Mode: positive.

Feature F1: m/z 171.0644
55.0175 94 C3H3O+ (loss of C5H8O3)
55.0538 310 C4H7+ (loss of C4H4O4)
56.9643 373
57.0694 71 C4H9+ (loss of C4H2O4)
60.9572 91
69.0693 181 C5H9+ (loss of C3H2O4)
70.9798 58
72.0437 350
77.0379 130 C6H5+ (loss of C2H6O4)
79.0535 999 C6H7+ (loss of C2H4O4)
81.0691 201 C6H9+ (loss of C2H2O4)
83.0484 110 C5H7O+ (loss of C3H4O3)
83.0848 124 C6H11+ (loss of C2O4)
84.9590 116
88.9518 632
89.0702 173
93.0569 85
94.0599 122
95.0483 200 C6H7O+ (loss of C2H4O3)
97.0640 225 C6H9O+ (loss of C2H2O3)
105.0443 127
106.9624 88
107.0482 204 C7H7O+ (loss of CH2O2 + H2O)
111.0431 114 C6H7O2+ (loss of C2H4O2)
114.9705 87
115.0536 82
125.0586 289 C7H9O2+ (loss of CH2O2)
128.0609 232
128.9855 299
129.0689 136
135.0431 375 C8H7O2+ (loss of 2 H2O)
143.0012 382
143.0849 159
153.0543 59 C8H9O3+ (loss of H2O)
156.0913 81
157.0166 306
-> Likely formula C8H10O4 ([M+H]+, ion C8H11O4+). Estimated probability 0.93. Observed at 431 s.

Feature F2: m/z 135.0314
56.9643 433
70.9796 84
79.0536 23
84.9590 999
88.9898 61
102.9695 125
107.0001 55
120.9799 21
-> Unassigned. Observed at 450 s.

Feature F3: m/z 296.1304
56.9643 79
64.0393 22
68.0487 26
70.0644 86 C4H8N+
84.9588 430
88.0748 708 C4H10NO+
102.9694 42
112.9901 24
128.1060 134 C7H14NO+ (loss of C8H8O2S)
134.0716 56
135.0792 82 C9H11O+ (loss of C6H11NO2S)
146.0716 102 C10H10O+•
158.9261 33
166.0435 188 C9H10OS+•
181.0669 323 C10H13OS+ (loss of C5H9NO2)
192.0583 35
194.0384 52
209.0612 46 C11H13O2S+ (loss of C4H9NO)
249.9170 56
267.9273 129
276.1590 24
281.1068 999 C14H19NO3S+•
285.9398 29
296.1300 592 C15H22NO3S+ (precursor)
-> Likely formula C15H21NO3S ([M+H]+, ion C15H22NO3S+). Likely class: Benzene and substituted derivatives. Estimated probability 0.92. Observed at 454 s.
Structure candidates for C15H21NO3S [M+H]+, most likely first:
- CS(=O)c1ccc(C(=O)C(C)(C)N2CCOCC2)cc1 (in silico), p=17%
- not listed, p=83%

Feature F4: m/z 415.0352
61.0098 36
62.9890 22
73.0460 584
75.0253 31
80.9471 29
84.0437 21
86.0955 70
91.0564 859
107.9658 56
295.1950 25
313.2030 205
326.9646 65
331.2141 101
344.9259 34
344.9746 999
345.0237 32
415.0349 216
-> Unknown. Observed at 458 s.

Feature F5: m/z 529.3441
70.0647 68 C4H8N+
80.9469 42
86.0956 647 C5H12N+
107.9661 88
112.0865 70 C5H10N3+
114.0651 93 C4H8N3O+
116.0696 62 C5H10NO2+
158.0916 150 C6H12N3O2+
171.1116 168 C8H15N2O2+
175.1179 380 C6H15N4O2+
186.1226 46 C8H16N3O2+
229.1286 196 C9H17N4O3+
237.2118 32
284.1961 118
300.6788 35
342.2103 50 C15H28N5O4+ (loss of C8H17N3O2)
355.2336 40
381.2263 34
529.3441 999 C23H45N8O6+ (precursor)
-> Likely formula C23H44N8O6 ([M+H]+, ion C23H45N8O6+). Likely class: Polypeptides. Estimated probability 0.92. Observed at 460 s.

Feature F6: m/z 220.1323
117.0693 43 C9H9+ (loss of C4H9NO2)
135.0435 310 C8H7O2+ (loss of C5H11N)
145.0641 99 C10H9O+ (loss of C3H9NO)
190.0855 32
191.0933 999 C11H13NO2+•
220.1323 571 C13H18NO2+ (precursor)
-> Ion formula C13H18NO2+; adduct and structure open. Estimated probability 1.00. Observed at 461 s.

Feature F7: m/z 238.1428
84.9594 21
91.0568 48
117.0696 32
135.0436 211 C8H7O2+ (loss of C5H13NO)
145.0643 124 C10H9O+ (loss of C3H11NO2)
191.0934 999 C11H13NO2+•
220.1070 24
220.1325 779 C13H18NO2+ (loss of H2O)
220.1572 23
224.0635 87
226.9659 20
-> Likely formula C13H19NO3 ([M+H]+, ion C13H20NO3+). Likely class: Benzodioxoles. Estimated probability 1.00. Observed at 462 s.
Structure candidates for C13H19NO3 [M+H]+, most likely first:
- 1-(1,3-benzodioxol-5-yl)-2-(ethylamino)butan-1-ol, CCNC(CC)C(O)c1ccc2c(c1)OCO2 (in silico), p=17%
- not listed, p=83%

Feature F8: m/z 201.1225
55.0539 32
56.9643 133
57.0694 50 C4H9+ (loss of C5H8N2O3)
60.0439 428 C2H6NO+ (loss of C7H11NO2)
67.0536 29
69.0693 25
70.0646 100 C4H8N+ (loss of C5H9NO3)
81.0693 63 C6H9+ (loss of C3H8N2O3)
84.9590 64
86.0956 999 C5H12N+ (loss of C4H5NO3)
87.0545 89 C3H7N2O+ (loss of C6H10O2)
95.0850 29
105.0694 26
108.9588 26
112.0865 22
116.0697 27
116.9855 23
128.1059 67 C7H14NO+ (loss of C2H3NO2)
131.0846 53
136.9300 27
145.0642 29
145.1003 38
154.9060 25
154.9409 42
172.9530 29
173.1275 131 C8H17N2O2+ (loss of CO)
175.1180 81
186.9334 25
-> Ion formula C9H17N2O3+; adduct and structure open. Estimated probability 0.99. Observed at 473 s.

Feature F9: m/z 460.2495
60.0551 62
70.0607 65
70.0645 440 C4H8N+
72.0801 949 C4H10N+
73.0465 95
91.0568 85
107.9662 67
110.0032 66
113.0698 60 C5H9N2O+
116.0697 136 C5H10NO2+
122.1535 74
142.0967 125 C6H12N3O+
143.1166 80 C7H15N2O+
158.0914 235 C6H12N3O2+
159.0752 273 C6H11N2O3+
159.0882 63
167.0541 83
175.1178 722 C6H15N4O2+
187.0701 205 C7H11N2O4+
242.1374 66
257.1602 199
286.1377 66 C12H20N3O5+ (loss of C6H14N4O2)
345.2233 437
359.0275 119
400.2593 73
443.2216 75 C18H31N6O7+ (loss of NH3)
460.2499 999 C18H34N7O7+ (precursor)
-> Likely formula C18H33N7O7 ([M+H]+, ion C18H34N7O7+). Likely class: Polypeptides. Estimated probability 0.96. Observed at 474 s.
Structure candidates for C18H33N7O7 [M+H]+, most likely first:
- CC(NC(=O)C(N)CC(=O)O)C(=O)NC(C(=O)NC(CCCNC(=N)N)C(=O)O)C(C)C (in silico), p=18%
- not listed, p=82%

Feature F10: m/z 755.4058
70.0645 999 C4H8N+
72.0803 125 C4H10N+
84.0801 60 C5H10N+
89.8987 74
98.0593 133 C5H8NO+
107.9660 76
126.0541 137 C6H8NO2+
147.1123 117 C6H15N2O2+
159.0909 148 C10H11N2+
169.1326 249 C9H17N2O+
170.0589 69 C11H8NO+
195.0918 55
197.1272 201 C10H17N2O2+
199.1065 147 C9H15N2O3+
227.1012 273 C10H15N2O4+
324.1545 207 C16H18N7O+
333.1907 212
423.2224 94 C21H27N8O2+
482.2322 83 C20H32N7O7+
656.3383 168
755.4046 129 C37H55N8O9+ (precursor)
-> Likely formula C37H54N8O9 ([M+H]+, ion C37H55N8O9+). Likely class: Polypeptides. Estimated probability 0.97. Observed at 479 s.

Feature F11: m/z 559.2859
70.0647 953 C4H8N+
84.0802 252 C5H10N+
101.1069 44 C5H13N2+
113.1066 44 C6H13N2+
129.1014 227 C6H13N2O+
130.0644 34
130.0853 208 C6H12NO2+
132.0799 36
147.1120 337 C6H15N2O2+
157.0602 74 C6H9N2O3+
158.0450 28
158.0596 71 C10H8NO+
159.0909 765 C10H11N2+
159.1128 38
170.0593 161 C11H8NO+
185.0920 44
187.0846 32
199.1068 606 C9H15N2O3+
227.0764 59 C8H11N4O4+
227.1017 865
270.1243 57
270.1595 91
288.1331 74
288.1697 349 C18H24O3+•
298.1173 53
298.1544 108 C19H22O3+•
315.1801 73
316.1267 42 C16H18N3O4+
316.1646 217 C19H24O4+•
333.1908 999 C19H27NO4+•
413.1804 165
444.2220 113
462.2324 34
472.2146 31
523.2599 31
559.2855 544 C27H39N6O7+ (precursor)
-> Likely formula C27H38N6O7 ([M+H]+, ion C27H39N6O7+). Estimated probability 1.00. Observed at 479 s.
Structure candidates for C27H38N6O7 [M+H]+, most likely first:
- NCCCCC(NC(=O)C(Cc1c[nH]c2ccccc12)NC(=O)C(CCC(=O)O)NC(=O)C1CCCN1)C(=O)O (in silico), p=15%
- not listed, p=85%

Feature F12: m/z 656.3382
70.0645 999 C4H8N+
84.0799 179 C5H10N+
98.0592 241 C5H8NO+
102.0541 180 C4H8NO2+
107.9659 134
126.0541 306 C6H8NO2+
129.1013 169 C6H13N2O+
130.0857 127 C6H12NO2+
147.1119 200 C6H15N2O2+
157.0605 104 C6H9N2O3+
159.0906 522 C10H11N2+
167.1172 82 C9H15N2O+
170.0596 83 C11H8NO+
195.1115 252 C10H15N2O2+
199.1066 358 C9H15N2O3+
227.1015 735
270.1226 82 C15H16N3O2+
288.1349 83
288.1694 231 C16H22N3O2+
296.1589 97
298.1533 89 C17H20N3O2+
316.1263 120 C16H18N3O4+
316.1654 126
324.1539 397
333.1904 544 C17H25N4O3+
413.1823 104
431.1887 105 C21H27N4O6+
444.2218 113 C22H30N5O5+
482.2374 102
490.0148 61
510.2349 98
528.2433 227
559.2841 175 C27H39N6O7+ (loss of C5H7NO)
628.0760 56
638.3294 77
656.3362 624 C32H46N7O8+ (precursor)
-> Likely formula C32H45N7O8 ([M+H]+, ion C32H46N7O8+). Likely class: Polypeptides. Estimated probability 0.98. Observed at 483 s.
Structure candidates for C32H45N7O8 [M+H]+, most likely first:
- NCCCCC(NC(=O)C(Cc1c[nH]c2ccccc12)NC(=O)C(CCC(=O)O)NC(=O)C1CCCN1C(=O)C1CCCN1)C(=O)O (in silico), p=18%
- not listed, p=82%

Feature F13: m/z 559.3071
70.0648 319 C4H8N+
72.0805 197 C4H10N+
86.0960 177 C5H12N+
127.0860 80 C6H11N2O+
129.1016 38
147.1121 34
155.0808 999 C7H11N2O2+
157.0964 23
159.0909 64 C10H11N2+
173.1277 31
185.1642 41 C10H21N2O+
193.0813 52
199.1071 60 C9H15N2O3+
201.1225 54 C9H17N2O3+
213.1588 28
226.1541 179 C11H20N3O2+
227.1017 73
242.1124 21
254.1488 732 C12H20N3O3+
278.1484 25
288.1670 25
306.1645 25
333.1907 78
339.2375 137
367.2325 141 C20H33NO5+•
454.2629 61 C21H36N5O6+ (loss of C3H7NO3)
559.3013 191 C24H43N6O9+ (precursor)
-> Likely formula C24H42N6O9 ([M+H]+, ion C24H43N6O9+). Likely class: Polypeptides. Estimated probability 0.94. Observed at 489 s.
Structure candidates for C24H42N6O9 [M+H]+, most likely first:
- CC(C)CC(NC(=O)C(NC(=O)CNC(=O)C1CCCN1)C(C)C)C(=O)NC(CO)C(=O)NC(CO)C(=O)O, p=23%
- CCC(C)C(NC(=O)C(NC(=O)CNC(=O)C1CCCN1)C(C)C)C(=O)NC(CO)C(=O)NC(CO)C(=O)O (in silico), p=4%
- not listed, p=73%

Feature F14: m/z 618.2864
107.9660 192
110.0704 285 C5H8N3+
136.0748 85 C8H10NO+
136.0861 139 C7H10N3+
143.8892 50
164.0805 61 C8H10N3O+
166.0607 110 C7H8N3O2+
181.1075 278 C8H13N4O+
192.0758 322 C9H10N3O2+
209.0816 87
209.1022 999 C9H13N4O2+
209.1231 88 C6H17N4O4+
372.1678 142
487.1926 76
-> Likely formula C28H39N7O9 ([M+H]+, ion C28H40N7O9+). Likely class: Polypeptides. Estimated probability 0.99. Observed at 504 s.

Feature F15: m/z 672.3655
70.0282 32
84.0436 291 C4H6NO+
86.0956 493 C5H12N+
87.0544 52 C3H7N2O+
101.0700 999 C4H9N2O+
129.0651 46 C5H9N2O2+
131.1165 25
133.0599 90 C4H9N2O3+
141.0648 40
157.1325 433 C8H17N2O+
183.1111 34
185.1273 365 C9H17N2O2+
196.1431 65 C10H18N3O+
197.1272 138 C10H17N2O2+
202.1539 42 C9H20N3O2+
212.0658 45
213.0499 62
214.1541 133 C10H20N3O2+
224.1386 48 C11H18N3O2+
225.1224 83 C11H17N2O3+
228.1332 130 C10H18N3O3+
230.0761 125
237.1229 38
242.1489 173 C11H20N3O3+
247.1023 149
270.1446 28
313.1857 570
338.1805 42
339.1661 64
343.1600 32
356.1936 43 C20H26N3O3+
360.1864 127 C15H22N9O2+
426.2707 69
427.2278 27
453.2010 30
471.2162 25
-> Likely formula C28H49N9O10 ([M+H]+, ion C28H50N9O10+). Likely class: Carboxylic acids and derivatives. Estimated probability 0.99. Observed at 508 s.

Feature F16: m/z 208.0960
55.0537 33 C4H7+ (loss of C7H7NO3)
56.9642 36
67.0536 41 C5H7+ (loss of C6H7NO3)
69.0329 65 C4H5O+ (loss of C7H9NO2)
79.0537 33 C6H7+ (loss of C5H7NO3)
81.0692 57 C6H9+ (loss of C5H5NO3)
84.9592 43
91.0534 71 C7H7+ (loss of C4H7NO3)
93.0690 37 C7H9+ (loss of C4H5NO3)
95.0483 33 C6H7O+ (loss of C5H7NO2)
95.0848 31 C7H11+ (loss of C4H3NO3)
106.0644 53 C7H8N+ (loss of C4H6O3)
107.0480 37 C7H7O+ (loss of C4H7NO2)
107.0847 38 C8H11+ (loss of C3H3NO3)
109.0636 55 C7H9O+ (loss of C4H5NO2)
109.1003 69 C8H13+ (loss of C3HNO3)
110.0591 38 C6H8NO+ (loss of C5H6O2)
117.0690 47 C9H9+ (loss of C2H5NO3)
119.0842 40 C9H11+ (loss of C2H3NO3)
122.0955 36 C8H12N+ (loss of C3H2O3)
124.0746 109 C7H10NO+ (loss of C4H4O2)
126.0543 35 C6H8NO2+ (loss of C5H6O)
134.0954 69 C9H12N+ (loss of C2H2O3)
135.0795 126 C9H11O+ (loss of C2H3NO2)
137.0585 105 C8H9O2+ (loss of C3H5NO)
137.0951 94 C9H13O+ (loss of C2HNO2)
147.0796 40 C10H11O+ (loss of CH3NO2)
152.0695 221 C8H10NO2+ (loss of C3H4O)
162.0903 123 C10H12NO+ (loss of CH2O2)
163.0741 56 C10H11O2+ (loss of CH3NO)
164.1063 113 C10H14NO+ (loss of CO2)
165.0898 179 C10H13O2+ (loss of HNCO)
166.0843 31 C9H12NO2+ (loss of C2H2O)
180.1001 37 C10H14NO2+ (loss of CO)
190.0855 65 C11H12NO2+ (loss of H2O)
208.0956 999 C11H14NO3+ (precursor)
-> Ion formula C11H14NO3+; adduct and structure open. Estimated probability 0.99. Observed at 508 s.

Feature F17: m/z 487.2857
86.0956 999 C5H12N+
107.9659 114
131.1169 310 C6H15N2O+
133.0598 302 C4H9N2O3+
208.0961 64 C11H14NO3+
214.1531 56 C10H20N3O2+
225.1223 168 C11H17N2O3+
229.1180 56 C11H13N6+
232.9836 142
242.1486 572 C11H20N3O3+
246.1434 248 C10H20N3O4+
269.0588 41
355.2328 53
-> Likely formula C21H38N6O7 ([M+H]+, ion C21H39N6O7+). Likely class: Polypeptides. Estimated probability 0.99. Observed at 517 s.

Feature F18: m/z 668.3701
83.0598 24
86.0958 80 C5H12N+
95.0598 32
107.9658 32
110.0705 999 C5H8N3+
138.0655 76 C6H8N3O+
171.1122 30
178.1332 36
179.0920 26
197.1026 23
206.1388 25
207.0867 26
223.1546 139
225.0973 84 C9H13N4O3+
232.1188 24
234.1339 125 C11H16N5O+
248.1133 107
250.1289 27
251.1493 162
253.0915 21
260.1133 312 C14H16N2O3+•
266.1245 23
278.1237 317 C14H18N2O4+•
290.1605 55
296.1344 737 C13H14N9+
308.1705 35
338.1820 24
381.2238 82 C21H33O6+
409.2181 196 C22H33O7+
421.2558 23
448.2282 21
466.2394 125
510.3021 55
551.3269 27
579.3227 80
668.3699 104 C29H50N9O9+ (precursor)
-> Likely formula C29H49N9O9 ([M+H]+, ion C29H50N9O9+). Estimated probability 0.96. Observed at 519 s.

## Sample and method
Sample origin: Homo sapiens
Mass spectrometer: Orbitrap Fusion Lumos
Study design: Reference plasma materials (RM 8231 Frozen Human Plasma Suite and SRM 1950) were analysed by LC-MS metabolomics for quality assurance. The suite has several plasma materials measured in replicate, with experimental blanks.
Method: C18 HSS T3, positive mode
Group: suite 3 material B
Extract: cold ethanol protein precipitation
Material: plasma (NIST RM 8231 suite)
Dataset: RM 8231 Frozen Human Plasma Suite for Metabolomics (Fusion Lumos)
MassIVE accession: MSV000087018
